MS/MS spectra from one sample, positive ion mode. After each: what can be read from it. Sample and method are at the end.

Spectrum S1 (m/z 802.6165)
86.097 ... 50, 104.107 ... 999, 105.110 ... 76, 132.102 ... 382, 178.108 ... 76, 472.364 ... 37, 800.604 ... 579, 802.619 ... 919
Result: Likely formula C48H83NO8 ([M+H]+, ion C48H84NO8+). Class: Glycerolipids. RT = 22.0 min.
Peaks: 802.619: precursor; 178.108: C7H16NO4+; 132.102: C6H14NO2+; 104.107: C5H14NO+; 86.097: C5H12N+

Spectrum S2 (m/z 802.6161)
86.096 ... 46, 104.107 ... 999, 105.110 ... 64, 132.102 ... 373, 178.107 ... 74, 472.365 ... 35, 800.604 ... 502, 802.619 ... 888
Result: Likely formula C48H83NO8 ([M+H]+, ion C48H84NO8+). Class: Glycerolipids. RT = 22.0 min.
Peaks: 802.619: precursor; 178.107: C7H16NO4+; 132.102: C6H14NO2+; 104.107: C5H14NO+; 86.096: C5H12N+

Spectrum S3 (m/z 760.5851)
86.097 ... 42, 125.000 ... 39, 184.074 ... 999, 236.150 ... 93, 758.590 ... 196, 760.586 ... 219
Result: Lipid: PC 34:1 (C42H82NO8P, [M+H]+). RT = 22.0 min.
Peaks: 760.586: precursor; 236.150: C10H22NO5+; 86.097: C5H12N+

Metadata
Organism: Orbicella faveolata
Instrument: impact II
Preparation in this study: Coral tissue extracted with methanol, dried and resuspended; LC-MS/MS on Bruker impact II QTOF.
Sample metadata: health: healthy (SCTLD absent); time: Fall; material: coral tissue extract; setting: ECA
Study: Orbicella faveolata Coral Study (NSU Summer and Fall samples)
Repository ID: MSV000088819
